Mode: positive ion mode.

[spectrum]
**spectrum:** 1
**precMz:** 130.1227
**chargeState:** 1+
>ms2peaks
57.070(2496) C4H9+ loss of C3H7NO
71.086(279) C5H11+ loss of C2H5NO
71.929(1196)
71.952(1118)
72.937(676)
74.060(1302) C3H8NO+ loss of C4H8
74.097(1294) C4H12N+ loss of C3H4O
84.081(1658) C5H10N+ loss of C2H6O
86.006(417)
87.004(633)
88.076(4534) C4H10NO+ loss of C3H6
88.953(2299)
89.940(323)
91.054(256)
97.008(1401)
107.950(1597)
113.964(313)
120.023(301)
125.961(1493)
130.123(10000) C7H16NO+ precursor
ID: C7H16NO+; most likely C7H15NO as [M+H]+. No structure assigned. (p = 0.94). Retention 3.3 min.
Ranked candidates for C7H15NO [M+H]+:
- Heptanamide, CCCCCCC(N)=O: 31%
- something else: 69%

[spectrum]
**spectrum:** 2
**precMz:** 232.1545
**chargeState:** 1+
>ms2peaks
57.070(3416) C4H9+ (*CCCC)
60.045(2262) C2H6NO+
70.993(328)
88.039(1639) C3H6NO2+
106.050(10000) C3H8NO3+
109.101(443) C8H13+
127.111(804) C8H15O+ (*C(=O)CCCCCCC)
ID: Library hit: Ser-C8:0; C11H21NO4; [M+H]+; CCCCCCCC(=O)NC(CO)C(=O)O. No standard was run, so an isomer is possible. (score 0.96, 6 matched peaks). Retention 3.8 min.

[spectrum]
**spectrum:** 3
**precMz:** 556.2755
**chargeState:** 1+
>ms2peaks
67.055(220)
79.054(342)
81.070(390)
121.101(303)
123.044(3665) C7H7O2+
141.019(272)
147.044(585) C9H7O2+
149.060(4543) C9H9O2+
161.059(311)
163.075(10000) C10H11O2+
177.091(1531) C11H13O2+
187.076(532) C12H11O2+
189.091(290)
243.190(238)
243.959(240)
259.094(323)
270.083(227)
299.201(1119) C20H27O2+
317.210(1678) C20H29O3+
363.217(2795) C21H31O5+
ID: C27H42NO11+; most likely C27H38O11 as [M+NH4]+. No structure assigned. (p = 0.90). Retention 4.6 min.

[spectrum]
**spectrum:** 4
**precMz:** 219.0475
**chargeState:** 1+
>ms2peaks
53.039(5474) C4H5+
81.034(529) C5H5O+
95.049(4675) C6H7O+
130.101(617)
141.000(10000) C6H5O2S+ loss of C6H6
172.952(767)
219.047(7363) C12H11O2S+ precursor
ID: Ion formula C12H11O2S+; adduct and structure open. Class: Benzene and substituted derivatives. (p = 0.99). Retention 4.8 min.

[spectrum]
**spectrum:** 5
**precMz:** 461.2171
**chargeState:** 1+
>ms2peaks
85.029(329)
173.060(1437) C11H9O2+
186.081(331)
197.096(2710) C14H13O+
215.107(3877) C14H15O2+
225.127(2146) C16H17O+
243.137(1628) C16H19O2+
267.174(10000) C19H23O+
268.178(425)
285.184(8047) C19H25O2+
286.187(626)
ID: C25H33O8+; most likely C25H32O8 as [M+H]+. No structure assigned. (p = 0.88). Retention 4.8 min.

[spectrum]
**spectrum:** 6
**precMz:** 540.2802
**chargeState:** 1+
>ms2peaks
81.070(362)
107.049(2438) C7H7O+
133.065(2771) C9H9O+
135.117(394)
141.019(302)
147.080(10000) C10H11O+
148.085(316)
159.080(325)
161.096(1509) C11H13O+
257.190(555) C18H25O+
283.205(1595) C20H27O+
301.215(2651) C20H29O2+
398.178(315)
ID: Precursor ion composition C27H42NO10+; no structure assigned. Retention 4.9 min.

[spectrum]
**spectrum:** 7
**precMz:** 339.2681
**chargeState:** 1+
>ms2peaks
54.965(374)
77.909(321)
81.070(739) C6H9+
82.915(424)
85.065(395) C5H9O+
91.054(401) C7H7+
95.085(654) C7H11+
105.070(677) C8H9+
107.085(731) C8H11+
119.085(538) C9H11+
128.933(428)
159.117(629) C12H15+
161.132(666) C12H17+
179.208(459)
185.134(503)
199.149(692) C15H19+
211.148(1865) C16H19+
213.163(807) C16H21+
239.179(463) C18H23+
321.257(4814) C24H33+ loss of H2O
339.269(10000) C24H35O+ precursor
ID: Ion formula C24H35O+; adduct and structure open. (p = 0.97). Retention 5.0 min.
Ranked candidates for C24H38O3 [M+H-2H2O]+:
- CC(CCC=O)C1CCC2C3C(=O)CC4CC(O)CCC4(C)C3CCC12C: 24%
- CC(CCC=O)C1CCC2C3CCC4CC(O)CCC4(C)C3CC(=O)C12C: 24%
- CC1CCC(=O)OC2CC3C(CCC4CC(O)CCC43C)C3CCC1C23C: 10%
- CC(CCC(=O)O)C1CCC2C3C(=O)CC4CCCCC4(C)C3CCC12C: 4%
- something else: 38%

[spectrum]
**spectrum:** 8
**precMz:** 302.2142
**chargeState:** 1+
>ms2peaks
55.055(2529) C4H7+
57.070(669) C4H9+
58.995(1842) C2H3S+
67.054(2905) C5H7+
69.070(3132) C5H9+
76.022(2286) C2H6NS+
81.070(5103) C6H9+
83.085(2366) C6H11+
84.960(971)
87.026(4878) C4H7S+
95.085(4033) C7H11+
97.101(2346) C7H13+
101.042(1170) C5H9S+
109.101(2235) C8H13+
112.099(2700)
116.053(682) C5H10NS+
198.222(7871) C13H28N+
213.167(717) C13H25S+ loss of C3H7NO2
256.210(4265) C15H30NS+ loss of CH2O2
256.882(886)
285.187(3604)
302.215(10000) C16H32NO2S+ precursor
ID: C16H32NO2S+; most likely C16H31NO2S as [M+H]+. No structure assigned. Class: Carboxylic acids and derivatives. (p = 0.98). Retention 5.9 min.
Ranked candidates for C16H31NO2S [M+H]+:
- 2-dodecyl-1,3-thiazolidine-4-carboxylic acid, CCCCCCCCCCCCC1NC(C(=O)O)CS1: 44%
- CCCCCCCCCCC(C)C1NC(C(=O)O)CS1 (in silico): 4%
- something else: 52%

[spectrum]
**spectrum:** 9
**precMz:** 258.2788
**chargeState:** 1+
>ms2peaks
58.066(4575) C3H8N+
90.104(612)
137.094(584)
258.279(10000) C16H36NO+ precursor
ID: Ion formula C16H36NO+; adduct and structure open. (p = 0.99). Retention 6.2 min.

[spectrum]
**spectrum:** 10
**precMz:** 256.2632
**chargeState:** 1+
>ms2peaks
55.055(1179) C4H7+
57.070(471) C4H9+
69.070(546) C5H9+
70.065(430) C4H8N+
80.948(1427)
83.085(1312) C6H11+
84.081(1599) C5H10N+
93.013(283)
95.085(328) C7H11+
175.224(303)
183.030(267)
215.961(306)
247.163(278)
250.916(343)
256.263(10000) C16H34NO+ precursor
ID: Ion formula C16H34NO+; adduct and structure open. (p = 0.95). Retention 8.5 min.

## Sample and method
Source: Homo sapiens
Instrument: Q Exactive
Preparation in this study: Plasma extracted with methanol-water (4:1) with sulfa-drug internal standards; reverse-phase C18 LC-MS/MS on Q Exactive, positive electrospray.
Run details: time: Visit1; method: C18 positive mode Q Exactive; extract: methanol-water (4:1); sampling clock time: 11:15; material: blood plasma; clinical group: sleep deprivation
Project: ONR Primary - Human-Plasma
Accession: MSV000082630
